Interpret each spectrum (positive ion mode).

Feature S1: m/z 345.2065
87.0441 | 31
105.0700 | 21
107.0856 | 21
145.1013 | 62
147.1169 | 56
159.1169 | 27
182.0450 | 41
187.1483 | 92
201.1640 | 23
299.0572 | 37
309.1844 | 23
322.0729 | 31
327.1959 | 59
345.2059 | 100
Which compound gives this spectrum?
Ion formula C21H29O4+; adduct and structure open. Estimated probability 1.00. Eluted at 4.1 min.
Assigned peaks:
345.2059 = C21H29O4+ (precursor)
327.1959 = C21H27O3+ loss of H2O
309.1844 = C21H25O2+ loss of 2 H2O
201.1640 = C15H21+
187.1483 = C14H19+
159.1169 = C12H15+
147.1169 = C11H15+
145.1013 = C11H13+
107.0856 = C8H11+
105.0700 = C8H9+
87.0441 = C4H7O2+

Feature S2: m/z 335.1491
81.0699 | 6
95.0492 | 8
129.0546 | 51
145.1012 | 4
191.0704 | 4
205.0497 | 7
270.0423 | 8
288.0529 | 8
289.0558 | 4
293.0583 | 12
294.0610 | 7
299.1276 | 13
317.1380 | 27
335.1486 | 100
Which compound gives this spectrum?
Ion formula probably C18H23O6+. Estimated probability 0.77. Eluted at 4.1 min.
Assigned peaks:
335.1486 = C18H23O6+ (precursor)
317.1380 = C18H21O5+ loss of H2O
299.1276 = C18H19O4+ loss of 2 H2O
205.0497 = C11H9O4+
191.0704 = C11H11O3+
145.1012 = C11H13+
129.0546 = C6H9O3+
95.0492 = C6H7O+
81.0699 = C6H9+

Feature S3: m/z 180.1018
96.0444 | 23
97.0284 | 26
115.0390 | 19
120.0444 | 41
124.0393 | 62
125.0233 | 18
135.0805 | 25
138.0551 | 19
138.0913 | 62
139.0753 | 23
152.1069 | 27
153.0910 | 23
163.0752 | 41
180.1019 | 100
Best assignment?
Ion formula probably C10H14NO2+. Estimated probability 0.87. Eluted at 4.1 min.
Assigned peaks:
180.1019 = C10H14NO2+ (precursor)
163.0752 = C10H11O2+ loss of NH3
153.0910 = C9H13O2+ loss of HCN
152.1069 = C9H14NO+ loss of CO
139.0753 = C8H11O2+ loss of C2H3N
138.0913 = C8H12NO+ loss of C2H2O
138.0551 = C7H8NO2+ loss of C3H6
135.0805 = C9H11O+ loss of CH3NO
124.0393 = C6H6NO2+ loss of C4H8
120.0444 = C7H6NO+ loss of C3H8O
97.0284 = C5H5O2+ loss of C5H9N
96.0444 = C5H6NO+ loss of C5H8O

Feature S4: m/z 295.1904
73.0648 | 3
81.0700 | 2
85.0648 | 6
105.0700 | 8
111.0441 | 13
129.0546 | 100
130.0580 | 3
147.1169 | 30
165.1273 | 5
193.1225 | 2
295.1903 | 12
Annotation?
Likely formula C17H26O4 ([M+H]+, ion C17H27O4+). Estimated probability 0.85. Eluted at 4.1 min.
Assigned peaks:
295.1903 = C17H27O4+ (precursor)
165.1273 = C11H17O+
147.1169 = C11H15+
129.0546 = C6H9O3+
111.0441 = C6H7O2+
105.0700 = C8H9+
85.0648 = C5H9O+

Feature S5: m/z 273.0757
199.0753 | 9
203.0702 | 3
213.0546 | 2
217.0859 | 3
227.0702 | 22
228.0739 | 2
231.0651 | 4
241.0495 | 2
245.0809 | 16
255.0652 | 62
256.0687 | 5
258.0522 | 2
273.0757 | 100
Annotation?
Ion formula C15H13O5+; adduct and structure open. Estimated probability 1.00. Eluted at 4.1 min.
Assigned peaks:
273.0757 = C15H13O5+ (precursor)
255.0652 = C15H11O4+ loss of H2O
245.0809 = C14H13O4+ loss of CO
231.0651 = C13H11O4+ loss of C2H2O
227.0702 = C14H11O3+ loss of CH2O2
217.0859 = C13H13O3+ loss of C2O2
203.0702 = C12H11O3+ loss of C3H2O2
199.0753 = C13H11O2+ loss of C2H2O3

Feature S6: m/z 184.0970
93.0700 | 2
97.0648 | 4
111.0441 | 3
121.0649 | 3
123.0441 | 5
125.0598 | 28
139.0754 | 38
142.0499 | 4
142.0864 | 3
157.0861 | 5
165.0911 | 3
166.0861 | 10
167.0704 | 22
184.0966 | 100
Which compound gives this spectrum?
Likely formula C9H13NO3 ([M+H]+, ion C9H14NO3+). Estimated probability 0.91. Eluted at 4.2 min.
Assigned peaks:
184.0966 = C9H14NO3+ (precursor)
167.0704 = C9H11O3+ loss of NH3
166.0861 = C9H12NO2+ loss of H2O
157.0861 = C8H13O3+ loss of HCN
142.0864 = C7H12NO2+ loss of C2H2O
142.0499 = C6H8NO3+ loss of C3H6
139.0754 = C8H11O2+ loss of CH3NO
125.0598 = C7H9O2+ loss of C2H5NO
123.0441 = C7H7O2+ loss of C2H7NO
121.0649 = C8H9O+ loss of CH5NO2
111.0441 = C6H7O2+ loss of C3H7NO
97.0648 = C6H9O+ loss of C3H5NO2
93.0700 = C7H9+ loss of C2H5NO3
Possible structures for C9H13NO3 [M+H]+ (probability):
15% 3-Aipta, CC(=O)C1=C(O)C(C(C)C)NC1=O
85% other

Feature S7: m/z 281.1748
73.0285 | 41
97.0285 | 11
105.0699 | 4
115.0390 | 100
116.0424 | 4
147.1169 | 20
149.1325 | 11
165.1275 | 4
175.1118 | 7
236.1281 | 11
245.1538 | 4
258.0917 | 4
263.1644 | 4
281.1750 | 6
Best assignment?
Likely formula C16H24O4 ([M+H]+, ion C16H25O4+). Estimated probability 0.92. Eluted at 4.2 min.
Assigned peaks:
281.1750 = C16H25O4+ (precursor)
245.1538 = C16H21O2+ loss of 2 H2O
175.1118 = C12H15O+
149.1325 = C11H17+
147.1169 = C11H15+
115.0390 = C5H7O3+
97.0285 = C5H5O2+
73.0285 = C3H5O2+

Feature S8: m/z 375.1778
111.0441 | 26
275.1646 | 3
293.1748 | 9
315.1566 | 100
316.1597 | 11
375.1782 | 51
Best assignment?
Likely formula C19H28O6 ([M+Na]+, ion C19H28NaO6+). Estimated probability 0.99. Eluted at 4.2 min.
Assigned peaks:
375.1782 = C19H28NaO6+ (precursor)
315.1566 = C17H24NaO4+ loss of C2H4O2
293.1748 = C17H25O4+ loss of C2H3NaO2
111.0441 = C6H7O2+
Possible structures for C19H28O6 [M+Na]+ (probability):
8% CC(=O)OCC12OC3C=C(C)C(O)CC3(C)C1(C)CCC2OC(C)=O
3% C=CC(C)C(=O)C=C(CCC(=C)COC(C)=O)C(C)(O)COC(C)=O
89% other

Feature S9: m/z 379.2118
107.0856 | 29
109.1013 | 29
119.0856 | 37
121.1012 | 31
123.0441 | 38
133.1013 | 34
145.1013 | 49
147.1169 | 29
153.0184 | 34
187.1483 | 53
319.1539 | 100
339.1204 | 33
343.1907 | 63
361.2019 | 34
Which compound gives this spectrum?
Likely formula C21H30O6 ([M+H]+, ion C21H31O6+). Estimated probability 0.83. Eluted at 4.2 min.
Assigned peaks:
361.2019 = C21H29O5+ loss of H2O
343.1907 = C21H27O4+ loss of 2 H2O
319.1539 = C18H23O5+ loss of C3H8O
187.1483 = C14H19+
153.0184 = C7H5O4+
147.1169 = C11H15+
145.1013 = C11H13+
133.1013 = C10H13+
123.0441 = C7H7O2+
121.1012 = C9H13+
119.0856 = C9H11+
109.1013 = C8H13+
107.0856 = C8H11+

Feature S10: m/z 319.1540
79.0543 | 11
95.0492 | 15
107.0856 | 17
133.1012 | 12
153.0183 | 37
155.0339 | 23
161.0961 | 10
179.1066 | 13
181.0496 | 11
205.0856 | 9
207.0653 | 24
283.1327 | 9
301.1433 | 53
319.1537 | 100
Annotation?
Ion formula C18H23O5+; adduct and structure open. Estimated probability 1.00. Eluted at 4.2 min.
Assigned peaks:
319.1537 = C18H23O5+ (precursor)
301.1433 = C18H21O4+ loss of H2O
283.1327 = C18H19O3+ loss of 2 H2O
207.0653 = C11H11O4+
205.0856 = C12H13O3+
181.0496 = C9H9O4+
179.1066 = C11H15O2+
161.0961 = C11H13O+
155.0339 = C7H7O4+
153.0183 = C7H5O4+
133.1012 = C10H13+
107.0856 = C8H11+
95.0492 = C6H7O+
79.0543 = C6H7+

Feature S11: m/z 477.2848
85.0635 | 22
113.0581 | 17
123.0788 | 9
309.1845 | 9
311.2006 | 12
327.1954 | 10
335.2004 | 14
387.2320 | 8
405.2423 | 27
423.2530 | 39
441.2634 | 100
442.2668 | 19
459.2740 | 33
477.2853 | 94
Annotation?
Ion formula C27H41O7+; adduct and structure open. Estimated probability 1.00. Eluted at 4.2 min.
Assigned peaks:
477.2853 = C27H41O7+ (precursor)
459.2740 = C27H39O6+ loss of H2O
441.2634 = C27H37O5+ loss of 2 H2O
423.2530 = C27H35O4+ loss of 3 H2O
405.2423 = C27H33O3+ loss of H8O4
387.2320 = C27H31O2+ loss of H10O5
327.1954 = C21H27O3+
311.2006 = C21H27O2+

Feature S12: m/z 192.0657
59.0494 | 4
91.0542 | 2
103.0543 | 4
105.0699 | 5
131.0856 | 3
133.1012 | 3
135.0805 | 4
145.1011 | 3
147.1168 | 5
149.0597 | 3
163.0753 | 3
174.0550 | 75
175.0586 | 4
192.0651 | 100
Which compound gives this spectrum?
Ion formula C10H10NO3+; adduct and structure open. Estimated probability 1.00. Eluted at 4.3 min.
Assigned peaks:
192.0651 = C10H10NO3+ (precursor)
174.0550 = C10H8NO2+ loss of H2O
105.0699 = C8H9+ loss of C2HNO3
103.0543 = C8H7+ loss of C2H3NO3

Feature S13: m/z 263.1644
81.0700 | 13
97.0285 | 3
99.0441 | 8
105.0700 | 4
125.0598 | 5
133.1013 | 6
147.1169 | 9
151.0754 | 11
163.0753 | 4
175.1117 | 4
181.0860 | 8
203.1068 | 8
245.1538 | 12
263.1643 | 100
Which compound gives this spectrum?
Ion formula C16H23O3+; adduct and structure open. Estimated probability 1.00. Eluted at 4.3 min.
Assigned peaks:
263.1643 = C16H23O3+ (precursor)
245.1538 = C16H21O2+ loss of H2O
203.1068 = C13H15O2+ loss of C3H8O
181.0860 = C10H13O3+ loss of C6H10
175.1117 = C12H15O+ loss of C4H8O2
163.0753 = C10H11O2+
151.0754 = C9H11O2+
147.1169 = C11H15+
133.1013 = C10H13+
125.0598 = C7H9O2+
105.0700 = C8H9+
99.0441 = C5H7O2+
97.0285 = C5H5O2+
81.0700 = C6H9+

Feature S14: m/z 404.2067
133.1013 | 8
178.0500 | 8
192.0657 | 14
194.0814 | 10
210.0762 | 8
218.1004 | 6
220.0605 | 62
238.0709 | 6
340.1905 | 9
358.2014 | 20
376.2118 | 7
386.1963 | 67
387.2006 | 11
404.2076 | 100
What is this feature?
Likely formula C22H29NO6 ([M+H]+, ion C22H30NO6+). Estimated probability 0.96. Eluted at 4.3 min.
Assigned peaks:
404.2076 = C22H30NO6+ (precursor)
386.1963 = C22H28NO5+ loss of H2O
376.2118 = C21H30NO5+ loss of CO
358.2014 = C21H28NO4+ loss of CH2O2
340.1905 = C21H26NO3+ loss of CH2O2 + H2O
238.0709 = C11H12NO5+
220.0605 = C11H10NO4+
210.0762 = C10H12NO4+
194.0814 = C10H12NO3+
192.0657 = C10H10NO3+
178.0500 = C9H8NO3+
133.1013 = C10H13+

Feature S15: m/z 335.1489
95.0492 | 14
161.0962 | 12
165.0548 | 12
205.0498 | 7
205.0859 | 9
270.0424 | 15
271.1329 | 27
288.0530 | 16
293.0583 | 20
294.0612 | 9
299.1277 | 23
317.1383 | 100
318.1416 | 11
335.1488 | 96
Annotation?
Ion formula C18H23O6+; adduct and structure open. Estimated probability 0.99. Eluted at 4.3 min.
Assigned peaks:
335.1488 = C18H23O6+ (precursor)
317.1383 = C18H21O5+ loss of H2O
299.1277 = C18H19O4+ loss of 2 H2O
271.1329 = C17H19O3+ loss of CH2O2 + H2O
205.0859 = C12H13O3+
205.0498 = C11H9O4+
165.0548 = C9H9O3+
161.0962 = C11H13O+
95.0492 = C6H7O+

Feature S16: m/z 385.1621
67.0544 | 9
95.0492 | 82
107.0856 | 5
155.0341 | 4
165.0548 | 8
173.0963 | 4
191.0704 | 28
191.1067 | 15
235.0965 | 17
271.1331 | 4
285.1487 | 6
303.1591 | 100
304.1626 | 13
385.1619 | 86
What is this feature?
Likely formula C20H26O6 ([M+Na]+, ion C20H26NaO6+). Estimated probability 0.94. Eluted at 4.3 min.
Assigned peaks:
385.1619 = C20H26NaO6+ (precursor)
303.1591 = C18H23O4+ loss of C2H3NaO2
285.1487 = C18H21O3+
271.1331 = C17H19O3+
235.0965 = C13H15O4+
191.1067 = C12H15O2+
191.0704 = C11H11O3+
165.0548 = C9H9O3+
155.0341 = C7H7O4+
107.0856 = C8H11+
95.0492 = C6H7O+
67.0544 = C5H7+

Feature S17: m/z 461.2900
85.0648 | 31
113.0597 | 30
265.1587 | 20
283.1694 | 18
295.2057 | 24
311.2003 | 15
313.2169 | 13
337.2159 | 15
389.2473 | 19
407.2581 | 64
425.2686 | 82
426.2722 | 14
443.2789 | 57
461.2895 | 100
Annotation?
Ion formula C27H41O6+; adduct and structure open. Estimated probability 1.00. Eluted at 4.3 min.
Assigned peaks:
461.2895 = C27H41O6+ (precursor)
443.2789 = C27H39O5+ loss of H2O
425.2686 = C27H37O4+ loss of 2 H2O
407.2581 = C27H35O3+ loss of 3 H2O
389.2473 = C27H33O2+ loss of H8O4
313.2169 = C21H29O2+
311.2003 = C21H27O2+
295.2057 = C21H27O+
283.1694 = C19H23O2+
113.0597 = C6H9O2+
85.0648 = C5H9O+

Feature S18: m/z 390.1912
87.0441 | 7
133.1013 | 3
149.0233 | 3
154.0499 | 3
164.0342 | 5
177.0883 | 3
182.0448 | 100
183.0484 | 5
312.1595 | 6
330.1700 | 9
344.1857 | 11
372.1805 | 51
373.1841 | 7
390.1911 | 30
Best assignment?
Likely formula C21H27NO6 ([M+H]+, ion C21H28NO6+). Estimated probability 0.92. Eluted at 4.3 min.
Assigned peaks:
390.1911 = C21H28NO6+ (precursor)
372.1805 = C21H26NO5+ loss of H2O
344.1857 = C20H26NO4+ loss of CH2O2
330.1700 = C19H24NO4+ loss of C2H4O2
312.1595 = C19H22NO3+ loss of C2H6O3
182.0448 = C8H8NO4+
164.0342 = C8H6NO3+
87.0441 = C4H7O2+

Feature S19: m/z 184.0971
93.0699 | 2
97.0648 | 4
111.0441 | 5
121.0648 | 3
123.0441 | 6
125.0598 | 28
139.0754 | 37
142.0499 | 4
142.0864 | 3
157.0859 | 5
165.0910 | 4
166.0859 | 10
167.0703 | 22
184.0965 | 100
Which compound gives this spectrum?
Likely formula C9H13NO3 ([M+H]+, ion C9H14NO3+). Estimated probability 0.91. Eluted at 4.3 min.
Assigned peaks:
184.0965 = C9H14NO3+ (precursor)
167.0703 = C9H11O3+ loss of NH3
166.0859 = C9H12NO2+ loss of H2O
157.0859 = C8H13O3+ loss of HCN
142.0864 = C7H12NO2+ loss of C2H2O
142.0499 = C6H8NO3+ loss of C3H6
139.0754 = C8H11O2+ loss of CH3NO
125.0598 = C7H9O2+ loss of C2H5NO
123.0441 = C7H7O2+ loss of C2H7NO
121.0648 = C8H9O+ loss of CH5NO2
111.0441 = C6H7O2+ loss of C3H7NO
97.0648 = C6H9O+ loss of C3H5NO2
93.0699 = C7H9+ loss of C2H5NO3
Possible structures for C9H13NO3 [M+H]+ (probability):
15% 3-Aipta, CC(=O)C1=C(O)C(C(C)C)NC1=O
85% other

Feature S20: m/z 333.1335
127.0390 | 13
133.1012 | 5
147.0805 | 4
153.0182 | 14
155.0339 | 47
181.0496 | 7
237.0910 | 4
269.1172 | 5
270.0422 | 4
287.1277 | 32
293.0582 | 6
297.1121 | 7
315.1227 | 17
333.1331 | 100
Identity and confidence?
Ion formula C18H21O6+; adduct and structure open. Estimated probability 1.00. Eluted at 4.3 min.
Assigned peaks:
333.1331 = C18H21O6+ (precursor)
315.1227 = C18H19O5+ loss of H2O
297.1121 = C18H17O4+ loss of 2 H2O
287.1277 = C17H19O4+ loss of CH2O2
269.1172 = C17H17O3+ loss of CH2O2 + H2O
237.0910 = C16H13O2+ loss of C2H8O4
181.0496 = C9H9O4+
155.0339 = C7H7O4+
153.0182 = C7H5O4+
147.0805 = C10H11O+
133.1012 = C10H13+
127.0390 = C6H7O3+

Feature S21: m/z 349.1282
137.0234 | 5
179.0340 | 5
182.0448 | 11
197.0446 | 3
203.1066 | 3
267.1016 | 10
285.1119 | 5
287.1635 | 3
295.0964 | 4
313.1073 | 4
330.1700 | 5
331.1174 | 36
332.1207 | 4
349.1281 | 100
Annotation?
Ion formula C18H21O7+; adduct and structure open. This ion alone may not settle the call. Estimated probability 0.93. Eluted at 4.3 min.
Assigned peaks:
349.1281 = C18H21O7+ (precursor)
331.1174 = C18H19O6+ loss of H2O
313.1073 = C18H17O5+ loss of 2 H2O
295.0964 = C18H15O4+ loss of 3 H2O
285.1119 = C17H17O4+ loss of CH2O2 + H2O
267.1016 = C17H15O3+ loss of CH6O4
203.1066 = C13H15O2+
197.0446 = C9H9O5+
179.0340 = C9H7O4+
137.0234 = C7H5O3+

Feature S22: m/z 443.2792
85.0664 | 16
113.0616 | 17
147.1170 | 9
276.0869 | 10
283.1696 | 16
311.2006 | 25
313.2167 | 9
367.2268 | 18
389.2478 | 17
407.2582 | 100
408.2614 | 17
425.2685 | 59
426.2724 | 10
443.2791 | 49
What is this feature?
Ion formula C27H39O5+; adduct and structure open. Estimated probability 1.00. Eluted at 4.4 min.
Assigned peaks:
443.2791 = C27H39O5+ (precursor)
425.2685 = C27H37O4+ loss of H2O
407.2582 = C27H35O3+ loss of 2 H2O
389.2478 = C27H33O2+ loss of 3 H2O
367.2268 = C24H31O3+ loss of C3H8O2
313.2167 = C21H29O2+
311.2006 = C21H27O2+
283.1696 = C19H23O2+
147.1170 = C11H15+

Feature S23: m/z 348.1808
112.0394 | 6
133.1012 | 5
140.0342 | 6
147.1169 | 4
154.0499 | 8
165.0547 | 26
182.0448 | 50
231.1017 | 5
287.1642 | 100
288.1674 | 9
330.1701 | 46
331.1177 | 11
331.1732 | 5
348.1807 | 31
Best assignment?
Likely formula C19H25NO5 ([M+H]+, ion C19H26NO5+). Estimated probability 0.96. Eluted at 4.4 min.
Assigned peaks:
348.1807 = C19H26NO5+ (precursor)
330.1701 = C19H24NO4+ loss of H2O
287.1642 = C18H23O3+ loss of CH3NO2
231.1017 = C14H15O3+
182.0448 = C8H8NO4+
165.0547 = C9H9O3+
154.0499 = C7H8NO3+
147.1169 = C11H15+
140.0342 = C6H6NO3+
133.1012 = C10H13+
112.0394 = C5H6NO2+

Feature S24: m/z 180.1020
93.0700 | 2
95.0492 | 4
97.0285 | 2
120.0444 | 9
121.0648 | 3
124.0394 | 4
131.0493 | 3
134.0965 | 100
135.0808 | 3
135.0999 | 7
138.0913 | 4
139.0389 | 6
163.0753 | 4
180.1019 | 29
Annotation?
Ion formula C10H14NO2+; adduct and structure open. Class: Carboxylic acids and derivatives. May be an in-source fragment. Estimated probability 1.00. Eluted at 4.4 min.
Assigned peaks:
180.1019 = C10H14NO2+ (precursor)
163.0753 = C10H11O2+ loss of NH3
138.0913 = C8H12NO+ loss of C2H2O
134.0965 = C9H12N+ loss of CH2O2
124.0394 = C6H6NO2+ loss of C4H8
120.0444 = C7H6NO+ loss of C3H8O
95.0492 = C6H7O+ loss of C4H7NO

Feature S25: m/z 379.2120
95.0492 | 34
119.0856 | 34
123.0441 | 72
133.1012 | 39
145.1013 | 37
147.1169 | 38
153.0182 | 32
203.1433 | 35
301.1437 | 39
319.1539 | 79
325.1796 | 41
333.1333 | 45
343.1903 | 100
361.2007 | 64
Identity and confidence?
Ion formula C21H31O6+; adduct and structure open. Estimated probability 1.00. Eluted at 4.4 min.
Assigned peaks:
361.2007 = C21H29O5+ loss of H2O
343.1903 = C21H27O4+ loss of 2 H2O
325.1796 = C21H25O3+ loss of 3 H2O
319.1539 = C18H23O5+ loss of C3H8O
301.1437 = C18H21O4+ loss of C3H10O2
203.1433 = C14H19O+
153.0182 = C7H5O4+
147.1169 = C11H15+
145.1013 = C11H13+
133.1012 = C10H13+
123.0441 = C7H7O2+
119.0856 = C9H11+
95.0492 = C6H7O+

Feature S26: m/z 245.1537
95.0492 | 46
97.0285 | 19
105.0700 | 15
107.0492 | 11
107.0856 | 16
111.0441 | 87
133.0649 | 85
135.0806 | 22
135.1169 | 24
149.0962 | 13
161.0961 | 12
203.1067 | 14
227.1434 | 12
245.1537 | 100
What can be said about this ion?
Ion formula C16H21O2+; adduct and structure open. Estimated probability 0.99. Eluted at 4.4 min.
Assigned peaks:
245.1537 = C16H21O2+ (precursor)
227.1434 = C16H19O+ loss of H2O
203.1067 = C13H15O2+ loss of C3H6
161.0961 = C11H13O+ loss of C5H8O
149.0962 = C10H13O+ loss of C6H8O
135.1169 = C10H15+
135.0806 = C9H11O+
133.0649 = C9H9O+
111.0441 = C6H7O2+
107.0856 = C8H11+
107.0492 = C7H7O+
105.0700 = C8H9+
97.0285 = C5H5O2+
95.0492 = C6H7O+

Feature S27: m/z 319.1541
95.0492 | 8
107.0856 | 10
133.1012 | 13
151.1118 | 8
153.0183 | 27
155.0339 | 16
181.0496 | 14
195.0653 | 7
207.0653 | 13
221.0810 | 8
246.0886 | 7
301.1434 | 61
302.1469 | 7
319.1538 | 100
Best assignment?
Ion formula C18H23O5+; adduct and structure open. Estimated probability 1.00. Eluted at 4.4 min.
Assigned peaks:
319.1538 = C18H23O5+ (precursor)
301.1434 = C18H21O4+ loss of H2O
246.0886 = C14H14O4+•
221.0810 = C12H13O4+ loss of C6H10O
207.0653 = C11H11O4+
195.0653 = C10H11O4+
181.0496 = C9H9O4+
155.0339 = C7H7O4+
153.0183 = C7H5O4+
151.1118 = C10H15O+
133.1012 = C10H13+
107.0856 = C8H11+
95.0492 = C6H7O+

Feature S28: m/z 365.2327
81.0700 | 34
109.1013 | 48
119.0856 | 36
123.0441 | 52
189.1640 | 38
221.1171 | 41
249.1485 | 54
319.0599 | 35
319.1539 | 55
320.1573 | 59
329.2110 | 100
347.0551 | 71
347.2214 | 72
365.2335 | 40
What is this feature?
Likely formula C21H32O5 ([M+H]+, ion C21H33O5+). Estimated probability 0.92. Eluted at 4.4 min.
Assigned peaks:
365.2335 = C21H33O5+ (precursor)
347.2214 = C21H31O4+ loss of H2O
329.2110 = C21H29O3+ loss of 2 H2O
249.1485 = C15H21O3+
221.1171 = C13H17O3+
189.1640 = C14H21+
123.0441 = C7H7O2+
119.0856 = C9H11+
109.1013 = C8H13+
81.0700 = C6H9+

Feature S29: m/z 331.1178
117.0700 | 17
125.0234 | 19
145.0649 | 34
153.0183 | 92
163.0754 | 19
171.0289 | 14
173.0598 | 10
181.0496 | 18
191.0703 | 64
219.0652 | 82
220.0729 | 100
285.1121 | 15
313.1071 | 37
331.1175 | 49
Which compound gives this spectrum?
Likely formula C18H18O6 ([M+H]+, ion C18H19O6+). Estimated probability 0.94. Eluted at 4.4 min.
Assigned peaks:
331.1175 = C18H19O6+ (precursor)
313.1071 = C18H17O5+ loss of H2O
285.1121 = C17H17O4+ loss of CH2O2
220.0729 = C12H12O4+•
219.0652 = C12H11O4+
191.0703 = C11H11O3+
181.0496 = C9H9O4+
173.0598 = C11H9O2+
171.0289 = C7H7O5+
163.0754 = C10H11O2+
153.0183 = C7H5O4+
145.0649 = C10H9O+
125.0234 = C6H5O3+
117.0700 = C9H9+

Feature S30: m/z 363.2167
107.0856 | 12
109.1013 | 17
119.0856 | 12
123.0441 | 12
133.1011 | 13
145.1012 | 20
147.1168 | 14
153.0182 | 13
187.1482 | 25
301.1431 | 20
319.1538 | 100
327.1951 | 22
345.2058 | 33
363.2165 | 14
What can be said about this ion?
Ion formula C21H31O5+; adduct and structure open. Estimated probability 1.00. Eluted at 4.4 min.
Assigned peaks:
363.2165 = C21H31O5+ (precursor)
345.2058 = C21H29O4+ loss of H2O
327.1951 = C21H27O3+ loss of 2 H2O
319.1538 = C18H23O5+ loss of C3H8
301.1431 = C18H21O4+ loss of C3H10O
187.1482 = C14H19+
153.0182 = C7H5O4+
147.1168 = C11H15+
145.1012 = C11H13+
133.1011 = C10H13+
123.0441 = C7H7O2+
119.0856 = C9H11+
109.1013 = C8H13+
107.0856 = C8H11+

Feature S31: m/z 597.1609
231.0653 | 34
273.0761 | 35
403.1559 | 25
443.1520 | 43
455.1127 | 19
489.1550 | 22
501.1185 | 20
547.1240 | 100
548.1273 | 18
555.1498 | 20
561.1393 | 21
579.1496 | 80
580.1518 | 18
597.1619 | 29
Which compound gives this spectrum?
Likely formula C30H28O13 ([M+H]+, ion C30H29O13+). Estimated probability 0.92. Eluted at 4.4 min.
Assigned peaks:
597.1619 = C30H29O13+ (precursor)
579.1496 = C30H27O12+ loss of H2O
561.1393 = C30H25O11+ loss of 2 H2O
555.1498 = C28H27O12+ loss of C2H2O
547.1240 = C29H23O11+ loss of CH6O2
501.1185 = C28H21O9+ loss of C2H8O4
489.1550 = C28H25O8+
455.1127 = C27H19O7+
273.0761 = C15H13O5+
231.0653 = C13H11O4+

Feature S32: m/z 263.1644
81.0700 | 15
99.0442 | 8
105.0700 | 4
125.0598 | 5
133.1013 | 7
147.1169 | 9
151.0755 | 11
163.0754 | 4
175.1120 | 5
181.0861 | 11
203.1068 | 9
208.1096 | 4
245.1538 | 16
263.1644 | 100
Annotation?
Ion formula C16H23O3+; adduct and structure open. Estimated probability 1.00. Eluted at 4.4 min.
Assigned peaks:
263.1644 = C16H23O3+ (precursor)
245.1538 = C16H21O2+ loss of H2O
208.1096 = C12H16O3+•
203.1068 = C13H15O2+ loss of C3H8O
181.0861 = C10H13O3+ loss of C6H10
175.1120 = C12H15O+ loss of C4H8O2
163.0754 = C10H11O2+
151.0755 = C9H11O2+
147.1169 = C11H15+
133.1013 = C10H13+
125.0598 = C7H9O2+
105.0700 = C8H9+
99.0442 = C5H7O2+
81.0700 = C6H9+

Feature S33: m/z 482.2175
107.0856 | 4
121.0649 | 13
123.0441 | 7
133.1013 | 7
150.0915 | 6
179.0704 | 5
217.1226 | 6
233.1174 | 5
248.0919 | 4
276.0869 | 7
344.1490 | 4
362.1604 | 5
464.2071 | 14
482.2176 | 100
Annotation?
Likely formula C27H31NO7 ([M+H]+, ion C27H32NO7+). Estimated probability 0.78. Eluted at 4.5 min.
Assigned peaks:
482.2176 = C27H32NO7+ (precursor)
464.2071 = C27H30NO6+ loss of H2O
362.1604 = C19H24NO6+
344.1490 = C19H22NO5+
276.0869 = C14H14NO5+
248.0919 = C13H14NO4+
233.1174 = C14H17O3+
217.1226 = C14H17O2+
179.0704 = C10H11O3+
150.0915 = C9H12NO+
133.1013 = C10H13+
123.0441 = C7H7O2+
121.0649 = C8H9O+
107.0856 = C8H11+

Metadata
Source: Alternaria
Mass spectrometer: Q Exactive
Time: 3 weeks
Extract: ethyl acetate
Method: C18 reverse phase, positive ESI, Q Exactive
Material: fungal culture extract
Project: Chemical and Genetic Fungal Diversity
MassIVE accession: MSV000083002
